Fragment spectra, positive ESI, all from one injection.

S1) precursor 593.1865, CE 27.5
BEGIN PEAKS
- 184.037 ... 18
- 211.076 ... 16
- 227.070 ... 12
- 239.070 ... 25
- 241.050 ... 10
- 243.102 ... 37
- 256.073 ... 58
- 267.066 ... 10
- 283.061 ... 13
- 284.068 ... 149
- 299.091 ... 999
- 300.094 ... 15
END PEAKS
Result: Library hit: COc1ccc(-c2coc3cc(OC4OC(COC5OCC(O)(CO)C5O)C(O)C(O)C4O)c(OC)cc3c2=O)cc1; C28H32O14; [M+H]+. A positional isomer or stereoisomer could give the same spectrum. (Phenylpropanoids and polyketides > Isoflavonoids).
Annotated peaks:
  299.091 C17H15O5+
  284.068 C16H12O5+•
  283.061 C16H11O5+
  267.066 C16H11O4+
  243.102 C15H15O3+
  241.050 C14H9O4+
  227.070 C14H11O3+
  211.076 C14H11O2+

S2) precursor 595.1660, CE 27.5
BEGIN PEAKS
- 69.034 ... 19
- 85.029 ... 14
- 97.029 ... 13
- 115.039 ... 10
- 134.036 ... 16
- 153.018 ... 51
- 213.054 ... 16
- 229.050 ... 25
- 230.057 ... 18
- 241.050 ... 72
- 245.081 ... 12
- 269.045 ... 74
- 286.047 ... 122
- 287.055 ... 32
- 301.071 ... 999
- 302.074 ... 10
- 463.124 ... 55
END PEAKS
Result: The ion is C27H31O15+. (p = 1.00).
Annotated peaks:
  463.124 C22H23O11+
  301.071 C16H13O6+
  286.047 C15H10O6+•
  269.045 C15H9O5+
  241.050 C14H9O4+
  153.018 C7H5O4+

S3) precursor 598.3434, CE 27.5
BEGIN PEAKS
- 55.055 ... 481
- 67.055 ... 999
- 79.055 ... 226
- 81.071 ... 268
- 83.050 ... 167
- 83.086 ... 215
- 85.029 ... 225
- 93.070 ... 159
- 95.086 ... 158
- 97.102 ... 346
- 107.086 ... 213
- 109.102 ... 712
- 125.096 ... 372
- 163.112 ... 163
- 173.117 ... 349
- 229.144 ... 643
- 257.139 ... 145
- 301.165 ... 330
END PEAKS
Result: Ion C27H52NO13+, likely [M+NH4]+ of C27H48O13; structure open. (p = 0.97).
Annotated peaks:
  301.165 C15H25O6+
  257.139 C13H21O5+
  229.144 C12H21O4+
  173.117 C9H17O3+
  163.112 C11H15O+
  125.096 C8H13O+
  109.102 C8H13+
  107.086 C8H11+
  97.102 C7H13+
  95.086 C7H11+
  93.070 C7H9+
  85.029 C4H5O2+
  83.086 C6H11+
  83.050 C5H7O+
  81.071 C6H9+
  79.055 C6H7+
  67.055 C5H7+
  55.055 C4H7+

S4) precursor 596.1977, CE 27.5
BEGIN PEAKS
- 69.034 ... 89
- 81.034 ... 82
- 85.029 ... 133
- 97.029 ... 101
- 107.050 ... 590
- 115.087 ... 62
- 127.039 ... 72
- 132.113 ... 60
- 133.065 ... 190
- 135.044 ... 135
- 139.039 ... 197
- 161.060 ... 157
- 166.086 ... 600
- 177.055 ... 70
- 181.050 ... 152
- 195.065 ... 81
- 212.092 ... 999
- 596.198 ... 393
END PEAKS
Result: The ion is C27H34NO14+. Likely class: Carboxylic acids and derivatives. (p = 0.94).
Annotated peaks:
  596.198 C27H34NO14+ precursor
  212.092 C10H14NO4+
  195.065 C10H11O4+
  181.050 C9H9O4+
  177.055 C10H9O3+
  166.086 C9H12NO2+
  161.060 C10H9O2+
  139.039 C7H7O3+
  135.044 C8H7O2+
  133.065 C9H9O+
  127.039 C6H7O3+
  107.050 C7H7O+
  97.029 C5H5O2+
  85.029 C4H5O2+
  81.034 C5H5O+
  69.034 C4H5O+

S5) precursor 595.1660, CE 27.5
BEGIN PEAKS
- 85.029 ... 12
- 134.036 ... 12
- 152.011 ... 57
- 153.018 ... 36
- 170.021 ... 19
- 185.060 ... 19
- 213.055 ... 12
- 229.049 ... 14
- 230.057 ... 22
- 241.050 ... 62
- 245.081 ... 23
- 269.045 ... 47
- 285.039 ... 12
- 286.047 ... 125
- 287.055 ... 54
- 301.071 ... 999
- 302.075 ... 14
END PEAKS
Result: The ion is C27H31O15+. (p = 1.00).
Annotated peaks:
  301.071 C16H13O6+
  287.055 C15H11O6+
  286.047 C15H10O6+•
  269.045 C15H9O5+
  241.050 C14H9O4+

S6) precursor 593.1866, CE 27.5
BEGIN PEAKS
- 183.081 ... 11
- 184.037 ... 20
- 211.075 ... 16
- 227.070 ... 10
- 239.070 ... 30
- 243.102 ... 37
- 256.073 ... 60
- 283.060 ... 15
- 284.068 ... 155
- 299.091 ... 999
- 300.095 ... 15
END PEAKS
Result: C28H32O14, [M+H]+, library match (level 2). SMILES COc1ccc(-c2coc3cc(OC4OC(COC5OCC(O)(CO)C5O)C(O)C(O)C4O)c(OC)cc3c2=O)cc1 A positional isomer or stereoisomer could give the same spectrum. (Phenylpropanoids and polyketides > Isoflavonoids).
Annotated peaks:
  299.091 C17H15O5+
  284.068 C16H12O5+•
  283.060 C16H11O5+
  243.102 C15H15O3+
  239.070 C15H11O3+
  227.070 C14H11O3+
  211.075 C14H11O2+
  183.081 C13H11O+

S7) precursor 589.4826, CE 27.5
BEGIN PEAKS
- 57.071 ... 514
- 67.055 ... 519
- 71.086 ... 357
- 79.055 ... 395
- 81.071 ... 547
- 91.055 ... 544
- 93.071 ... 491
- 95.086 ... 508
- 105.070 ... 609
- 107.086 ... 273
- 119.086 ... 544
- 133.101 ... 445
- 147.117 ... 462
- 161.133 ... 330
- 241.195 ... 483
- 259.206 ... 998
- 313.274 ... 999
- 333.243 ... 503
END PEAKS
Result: Ion C37H65O5+, likely [M+H]+ of C37H64O5; structure open. Likely class: Glycerolipids. (p = 0.91).
Annotated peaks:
  333.243 C21H33O3+
  313.274 C19H37O3+
  259.206 C18H27O+
  241.195 C18H25+
  161.133 C12H17+
  147.117 C11H15+
  133.101 C10H13+
  119.086 C9H11+
  107.086 C8H11+
  105.070 C8H9+
  95.086 C7H11+
  93.071 C7H9+
  91.055 C7H7+
  81.071 C6H9+
  79.055 C6H7+
  71.086 C5H11+
  67.055 C5H7+
  57.071 C4H9+

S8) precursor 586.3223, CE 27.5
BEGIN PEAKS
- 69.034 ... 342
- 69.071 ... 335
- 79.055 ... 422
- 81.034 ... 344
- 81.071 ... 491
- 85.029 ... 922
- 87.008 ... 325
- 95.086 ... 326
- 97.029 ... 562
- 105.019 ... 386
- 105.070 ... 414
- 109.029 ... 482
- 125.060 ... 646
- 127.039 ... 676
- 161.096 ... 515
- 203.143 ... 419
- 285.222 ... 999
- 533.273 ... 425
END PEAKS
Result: Ion C29H48NO11+, likely [M+NH4]+ of C29H44O11; structure open. (p = 0.99).
Annotated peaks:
  285.222 C20H29O+
  203.143 C14H19O+
  161.096 C11H13O+
  127.039 C6H7O3+
  125.060 C7H9O2+
  109.029 C6H5O2+
  105.070 C8H9+
  105.019 C3H5O4+
  97.029 C5H5O2+
  95.086 C7H11+
  87.008 C3H3O3+
  85.029 C4H5O2+
  81.071 C6H9+
  81.034 C5H5O+
  79.055 C6H7+
  69.071 C5H9+
  69.034 C4H5O+

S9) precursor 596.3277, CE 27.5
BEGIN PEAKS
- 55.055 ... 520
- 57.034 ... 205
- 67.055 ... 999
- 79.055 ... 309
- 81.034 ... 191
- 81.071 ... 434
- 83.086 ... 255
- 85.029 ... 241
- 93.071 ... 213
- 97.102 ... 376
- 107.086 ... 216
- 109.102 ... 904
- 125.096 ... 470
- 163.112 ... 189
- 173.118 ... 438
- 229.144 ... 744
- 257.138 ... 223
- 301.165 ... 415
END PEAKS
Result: Ion C27H50NO13+, likely [M+NH4]+ of C27H46O13; structure open. (p = 0.93).
Annotated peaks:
  301.165 C15H25O6+
  229.144 C12H21O4+
  173.118 C9H17O3+
  163.112 C11H15O+
  125.096 C8H13O+
  109.102 C8H13+
  107.086 C8H11+
  97.102 C7H13+
  93.071 C7H9+
  85.029 C4H5O2+
  83.086 C6H11+
  81.071 C6H9+
  81.034 C5H5O+
  79.055 C6H7+
  67.055 C5H7+
  57.034 C3H5O+
  55.055 C4H7+

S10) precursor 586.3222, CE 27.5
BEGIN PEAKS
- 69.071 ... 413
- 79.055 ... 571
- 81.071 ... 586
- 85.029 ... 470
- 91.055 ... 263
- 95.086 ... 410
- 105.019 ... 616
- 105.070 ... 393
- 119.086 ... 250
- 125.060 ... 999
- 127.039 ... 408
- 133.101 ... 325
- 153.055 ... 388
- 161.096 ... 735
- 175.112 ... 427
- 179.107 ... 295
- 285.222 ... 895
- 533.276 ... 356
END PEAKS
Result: Ion C29H48NO11+, likely [M+NH4]+ of C29H44O11; structure open. (p = 0.98).
Annotated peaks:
  533.276 C29H41O9+
  285.222 C20H29O+
  179.107 C11H15O2+
  175.112 C12H15O+
  161.096 C11H13O+
  153.055 C8H9O3+
  133.101 C10H13+
  127.039 C6H7O3+
  125.060 C7H9O2+
  119.086 C9H11+
  105.070 C8H9+
  105.019 C3H5O4+
  95.086 C7H11+
  91.055 C7H7+
  85.029 C4H5O2+
  81.071 C6H9+
  79.055 C6H7+
  69.071 C5H9+

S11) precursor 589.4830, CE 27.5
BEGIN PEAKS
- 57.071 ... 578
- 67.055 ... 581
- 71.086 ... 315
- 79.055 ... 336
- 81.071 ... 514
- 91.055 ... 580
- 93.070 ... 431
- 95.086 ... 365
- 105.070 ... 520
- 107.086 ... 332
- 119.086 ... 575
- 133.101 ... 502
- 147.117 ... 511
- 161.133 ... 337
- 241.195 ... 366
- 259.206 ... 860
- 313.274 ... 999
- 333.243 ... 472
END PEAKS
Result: Ion C37H65O5+, likely [M+H]+ of C37H64O5; structure open. Likely class: Glycerolipids. (p = 0.91).
Annotated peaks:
  333.243 C21H33O3+
  313.274 C19H37O3+
  259.206 C18H27O+
  241.195 C18H25+
  161.133 C12H17+
  147.117 C11H15+
  133.101 C10H13+
  119.086 C9H11+
  107.086 C8H11+
  105.070 C8H9+
  95.086 C7H11+
  93.070 C7H9+
  91.055 C7H7+
  81.071 C6H9+
  79.055 C6H7+
  71.086 C5H11+
  67.055 C5H7+
  57.071 C4H9+

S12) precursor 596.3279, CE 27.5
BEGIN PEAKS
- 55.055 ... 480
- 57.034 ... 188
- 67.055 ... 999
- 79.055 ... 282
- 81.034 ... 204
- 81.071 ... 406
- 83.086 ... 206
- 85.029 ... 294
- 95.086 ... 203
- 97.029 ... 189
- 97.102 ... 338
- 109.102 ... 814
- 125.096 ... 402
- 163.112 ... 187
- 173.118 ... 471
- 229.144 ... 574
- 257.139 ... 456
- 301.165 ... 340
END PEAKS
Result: Ion C27H50NO13+, likely [M+NH4]+ of C27H46O13; structure open. (p = 0.93).
Annotated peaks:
  301.165 C15H25O6+
  257.139 C13H21O5+
  229.144 C12H21O4+
  173.118 C9H17O3+
  163.112 C11H15O+
  125.096 C8H13O+
  109.102 C8H13+
  97.102 C7H13+
  97.029 C5H5O2+
  95.086 C7H11+
  85.029 C4H5O2+
  83.086 C6H11+
  81.071 C6H9+
  81.034 C5H5O+
  79.055 C6H7+
  67.055 C5H7+
  57.034 C3H5O+
  55.055 C4H7+

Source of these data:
Organism listed for the study: Pterocarpus macrocarpus
MS platform: Q Exactive
Data set: Reference metabolome of Pterocarpus macrocarpus, several tissues, redundant spectra removed
